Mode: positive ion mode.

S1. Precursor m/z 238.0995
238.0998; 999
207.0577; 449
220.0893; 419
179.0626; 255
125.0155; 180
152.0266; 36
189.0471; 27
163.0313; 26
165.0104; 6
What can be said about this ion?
Peaks explained: 220.0893 C13H15ClN+, 207.0577 C12H12ClO+, 179.0626 C11H12Cl+, 125.0155 C7H6Cl+. Putatively Ketamine (C13H16ClNO, [M+H]+): C1CCC(=O)C(NC)(c2ccccc2Cl)C1. Belongs to Benzenoids / Benzene and substituted derivatives. Retention time: 219 s.

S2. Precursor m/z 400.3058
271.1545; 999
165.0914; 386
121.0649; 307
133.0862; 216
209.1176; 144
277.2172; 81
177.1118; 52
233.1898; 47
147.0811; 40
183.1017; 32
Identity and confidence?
Assigned ions: 271.1545 C14H23O5+, 165.0914 C10H13O2+. Ion formula C22H42NO5+; adduct and structure open. Retention time: 370 s.

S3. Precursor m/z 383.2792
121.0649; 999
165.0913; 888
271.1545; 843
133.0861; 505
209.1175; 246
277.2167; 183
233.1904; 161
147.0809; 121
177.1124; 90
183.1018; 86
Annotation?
Main product ions: 271.1545 C14H23O5+, 209.1175 C12H17O3+, 165.0913 C10H13O2+, 121.0649 C8H9O+. Ion formula C22H39O5+; adduct and structure open. Class: Benzene and substituted derivatives. Retention time: 374 s.

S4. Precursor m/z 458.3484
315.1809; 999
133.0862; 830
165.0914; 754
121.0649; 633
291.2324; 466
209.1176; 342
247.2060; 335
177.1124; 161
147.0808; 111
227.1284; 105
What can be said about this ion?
Fragment formulas: 315.1809 C16H27O6+, 165.0914 C10H13O2+. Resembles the [M+NH4]+ spectrum of MG 18:3 (m/z 370.2952); the precursor differs by +C4H8O2. Ion C25H48NO6+, neutral C25H44O6. The link is tentative. Retention time: 408 s.

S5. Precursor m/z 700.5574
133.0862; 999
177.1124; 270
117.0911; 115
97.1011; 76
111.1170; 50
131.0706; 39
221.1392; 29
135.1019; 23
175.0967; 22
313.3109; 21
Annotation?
Fragment formulas: 177.1124 C8H17O4+, 133.0862 C6H13O3+. Likely formula C36H74O11 ([M+NH4]+, ion C36H78NO11+). Class: Organooxygen compounds. Retention time: 592 s.
Candidates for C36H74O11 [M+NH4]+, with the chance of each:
CCCCCCCCCCCCCCCCOCCOCCOCCOCCOCCOCCOCCOCCOCCOCCO, p=0.50
none of these, p=0.50

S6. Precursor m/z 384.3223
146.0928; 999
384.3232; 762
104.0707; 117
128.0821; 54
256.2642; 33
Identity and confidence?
Peaks explained: 146.0928 C5H12N3O2+, 128.0821 C5H10N3O+, 104.0707 C4H10NO2+. Likely formula C21H41N3O3 ([M+H]+, ion C21H42N3O3+). Class: Carboxylic acids and derivatives. Retention time: 593 s.
Candidates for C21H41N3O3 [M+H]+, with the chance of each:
CCCCCCCCCCCCCCCC(=O)NC(=N)N(C)CC(=O)OC (in silico), p=0.15
none of these, p=0.85

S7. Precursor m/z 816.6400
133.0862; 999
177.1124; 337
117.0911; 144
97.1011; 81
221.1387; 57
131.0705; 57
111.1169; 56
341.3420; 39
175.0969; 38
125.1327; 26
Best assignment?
Fragments: 177.1124 C8H17O4+, 133.0862 C6H13O3+, 117.0911 C6H13O2+, 97.1011 C7H13+. Likely formula C42H86O13 ([M+NH4]+, ion C42H90NO13+). Class: Organooxygen compounds. Retention time: 690 s.
Candidates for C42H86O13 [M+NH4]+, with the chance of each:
CCCCCCCCCCCCCCCCCCOCCOCCOCCOCCOCCOCCOCCOCCOCCOCCOCCOCCO, p=0.49
none of these, p=0.51

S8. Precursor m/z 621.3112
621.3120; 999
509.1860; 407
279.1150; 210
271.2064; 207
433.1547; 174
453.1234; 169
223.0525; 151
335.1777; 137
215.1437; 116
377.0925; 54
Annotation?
Peaks explained: 509.1860 C25H35O7P2+, 279.1150 C15H20O3P+, 271.2064 C19H27O+. Likely formula C33H50O7P2 ([M+H]+, ion C33H51O7P2+). Class: Benzene and substituted derivatives. Retention time: 749 s.
Candidates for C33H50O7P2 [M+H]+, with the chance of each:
CC(C)(C)c1ccc(OP2OCC3(CO2)COP(=O)(Oc2ccc(C(C)(C)C)cc2C(C)(C)C)OC3)c(C(C)(C)C)c1, p=0.30
CC(C)(C)c1ccc(OP2(=O)OCC3(CO2)COP(=O)(c2ccc(C(C)(C)C)cc2C(C)(C)C)OC3)c(C(C)(C)C)c1 (in silico), p=0.04
none of these, p=0.66

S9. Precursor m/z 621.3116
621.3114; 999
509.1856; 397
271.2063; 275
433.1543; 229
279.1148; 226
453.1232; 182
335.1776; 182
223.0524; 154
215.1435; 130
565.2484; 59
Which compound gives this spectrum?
Peaks explained: 509.1856 C25H35O7P2+, 453.1232 C21H27O7P2+, 433.1543 C19H31O7P2+, 335.1776 C19H28O3P+, 279.1148 C15H20O3P+, 271.2063 C19H27O+. Likely formula C33H50O7P2 ([M+H]+, ion C33H51O7P2+). Class: Benzene and substituted derivatives. Retention time: 798 s.
Candidates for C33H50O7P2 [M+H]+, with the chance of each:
CC(C)(C)c1ccc(OP2OCC3(CO2)COP(=O)(Oc2ccc(C(C)(C)C)cc2C(C)(C)C)OC3)c(C(C)(C)C)c1, p=0.30
CC(C)(C)c1ccc(OP2(=O)OCC3(CO2)COP(=O)(c2ccc(C(C)(C)C)cc2C(C)(C)C)OC3)c(C(C)(C)C)c1 (in silico), p=0.04
none of these, p=0.66

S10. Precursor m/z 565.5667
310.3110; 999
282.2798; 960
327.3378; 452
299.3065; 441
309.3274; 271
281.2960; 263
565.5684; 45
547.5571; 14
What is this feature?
Fragment formulas: 327.3378 C20H43N2O+, 310.3110 C20H40NO+, 282.2798 C18H36NO+. Ion formula C36H73N2O2+; adduct and structure open. Class: Fatty Acyls. Retention time: 1361 s.

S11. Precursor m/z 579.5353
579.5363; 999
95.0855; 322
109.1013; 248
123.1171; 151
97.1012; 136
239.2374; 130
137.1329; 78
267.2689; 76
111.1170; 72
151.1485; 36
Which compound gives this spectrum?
Fragments: 109.1013 C8H13+, 95.0855 C7H11+. Ion formula C37H71O4+; adduct and structure open. Class: Glycerolipids. Retention time: 1442 s.

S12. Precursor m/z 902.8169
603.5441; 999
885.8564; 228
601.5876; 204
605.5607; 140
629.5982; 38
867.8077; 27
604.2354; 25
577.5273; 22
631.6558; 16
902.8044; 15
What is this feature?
Ion formula C57H108NO6+; adduct and structure open. Retention time: 1686 s.

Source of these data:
Instrument: LTQ Velos ETD
Preparation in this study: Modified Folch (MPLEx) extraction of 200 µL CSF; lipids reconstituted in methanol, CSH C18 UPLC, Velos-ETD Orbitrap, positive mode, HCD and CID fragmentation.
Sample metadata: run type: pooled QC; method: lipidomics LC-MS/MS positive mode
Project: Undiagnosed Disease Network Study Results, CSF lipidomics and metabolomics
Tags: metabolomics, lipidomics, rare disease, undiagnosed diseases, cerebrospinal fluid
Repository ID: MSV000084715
